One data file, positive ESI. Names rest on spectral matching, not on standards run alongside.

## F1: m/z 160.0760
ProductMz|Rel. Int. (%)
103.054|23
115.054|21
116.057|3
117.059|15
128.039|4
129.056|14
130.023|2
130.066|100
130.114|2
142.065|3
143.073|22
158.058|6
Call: Ion C10H10NO+, likely [M+H]+ of C10H9NO; structure open. RT 0.5 min.
Peak formulas, by exact mass: 143.073: C10H9N+•; 130.066: C9H8N+ (loss of CH2O); 129.056: C9H7N+•; 115.054: C9H7+ (loss of CH3NO); 103.054: C8H7+ (loss of C2H3NO)

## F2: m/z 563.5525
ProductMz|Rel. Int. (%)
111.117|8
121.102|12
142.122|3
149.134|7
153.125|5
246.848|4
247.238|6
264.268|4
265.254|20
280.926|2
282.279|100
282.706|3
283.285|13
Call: Ion formula C36H71N2O2+; adduct and structure open. RT 5.2 min.
Peak formulas, by exact mass: 282.279: C18H36NO+; 265.254: C18H33O+; 247.238: C13H31N2O2+; 121.102: C9H13+; 111.117: C8H15+

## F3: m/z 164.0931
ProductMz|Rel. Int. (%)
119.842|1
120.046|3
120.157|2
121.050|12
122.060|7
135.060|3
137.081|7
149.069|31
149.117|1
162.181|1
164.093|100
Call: Ion C7H10N5+, likely [M+H]+ of C7H9N5; structure open. RT 0.6 min.
Ranked candidates for C7H9N5 [M+H]+: 6-dimethylaminopurine, CN(C)c1ncnc2nc[nH]c12: 0.41; something else: 0.59
Peak formulas, by exact mass: 164.093: precursor; 149.069: C6H7N5+•; 137.081: C6H9N4+ (loss of HCN); 121.050: C5H5N4+ (loss of C2H5N)

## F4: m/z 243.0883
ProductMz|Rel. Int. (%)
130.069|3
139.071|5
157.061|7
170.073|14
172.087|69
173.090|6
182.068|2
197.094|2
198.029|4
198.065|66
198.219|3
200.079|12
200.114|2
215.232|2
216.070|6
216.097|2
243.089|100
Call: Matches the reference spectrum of lumichrome. Formula C12H10N4O2, ion [M+H]+, structure Cc1cc2nc3nc(O)nc(O)c3nc2cc1C. Compound class: Pteridines and derivatives. RT 2.2 min.
Peak formulas, by exact mass: 243.089: precursor; 198.065: C11H8N3O+ (loss of CH3NO); 172.087: C10H10N3+ (loss of C2HNO2)

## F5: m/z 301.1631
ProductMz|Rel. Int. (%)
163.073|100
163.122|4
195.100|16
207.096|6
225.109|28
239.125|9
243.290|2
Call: Ion C11H21N6O4+, likely [M+H]+ of C11H20N6O4; structure open. RT 2.1 min.
Ranked candidates: COCNc1nc(N(CO)COC)nc(N(CO)COC)n1 as [M+H-H2O]+: 0.18; COCNc1nc(NC(C)=O)nc(N(COC)COC)n1 as [M+H]+: 0.07; COCN(CO)c1nc(NCO)nc(N(COC)COC)n1 as [M+H-H2O]+: 0.06; COCNc1nc(N(C)COC)nc(N(C=O)COC)n1 as [M+H]+: 0.04; something else: 0.65
Peak formulas, by exact mass: 239.125: C9H15N6O2+ (loss of C2H6O2); 225.109: C8H13N6O2+ (loss of C3H8O2); 163.073: C6H7N6+

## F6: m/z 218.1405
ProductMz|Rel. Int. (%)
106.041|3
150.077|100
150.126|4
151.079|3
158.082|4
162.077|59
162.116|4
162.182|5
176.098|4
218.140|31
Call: Ion C11H16N5+, likely [M+H]+ of C11H15N5; structure open. RT 2.0 min.
Ranked candidates for C11H15N5 [M+H]+: 9-methyl-N-(3-methylbut-2-enyl)purin-6-amine, CC(C)=CCNc1ncnc2c1ncn2C: 0.50; CC(C)=CCNc1ncnc2c1cnn2C: 0.07; 7-methyl-N-(3-methylbut-2-enyl)purin-6-amine, CC(C)=CCNc1ncnc2ncn(C)c12: 0.07; something else: 0.36
Peak formulas, by exact mass: 218.140: precursor; 162.077: C7H8N5+ (loss of C4H8); 150.077: C6H8N5+ (loss of C5H8)

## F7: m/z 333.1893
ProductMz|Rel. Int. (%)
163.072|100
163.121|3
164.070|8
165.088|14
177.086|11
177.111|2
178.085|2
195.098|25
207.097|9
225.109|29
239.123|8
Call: Ion C12H25N6O5+, likely [M+H]+ of C12H24N6O5; structure open. RT 2.1 min.
Ranked candidates for C12H24N6O5 [M+H]+: COCN(COC)c1nc(NCO)nc(N(COC)COC)n1: 0.47; COCNc1nc(N(CO)COC)nc(N(COC)COC)n1: 0.30; something else: 0.23
Peak formulas, by exact mass: 239.123: C9H15N6O2+ (loss of C3H10O3); 207.097: C7H15N2O5+; 195.098: C6H15N2O5+; 177.086: C6H13N2O4+; 165.088: C6H9N6+; 164.070: C9H10NO2+; 163.072: C6H7N6+

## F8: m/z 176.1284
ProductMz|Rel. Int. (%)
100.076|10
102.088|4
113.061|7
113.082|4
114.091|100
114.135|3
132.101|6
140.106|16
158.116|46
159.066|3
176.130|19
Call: Ion C8H18NO3+, likely [M+H]+ of C8H17NO3; structure open. RT 0.3 min.
Ranked candidates for C8H17NO3 [M+H]+: Rhodosamine, CC(O)C(O)C(CC=O)N(C)C: 0.18; 4-(dimethylamino)-6-methyloxane-2,5-diol, CC1OC(O)CC(N(C)C)C1O: 0.10; Desosamine, CC(O)CC(C(O)C=O)N(C)C: 0.04; something else: 0.68
Peak formulas, by exact mass: 176.130: precursor; 140.106: C8H14NO+ (loss of 2 H2O); 132.101: C6H14NO2+ (loss of C2H4O); 114.091: C6H12NO+ (loss of C2H6O2); 100.076: C5H10NO+ (loss of C3H8O2)

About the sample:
Organism or sample type: Salinispora vitiensis
Instrument: 6520 Quadrupole Time-of-Flight LC/MS
Preparation in this study: Cultures grown in A1 medium, extracted with ethyl acetate at day 7 and 12; LC-MS on an Agilent 6520 Q-TOF, positive ionization.
Medium: A1 medium
Time: day 12
Strain: CNS_801
Setting: isolation site: Fiji
Extract: ethyl acetate
Data set: Salinispora chemotyping project
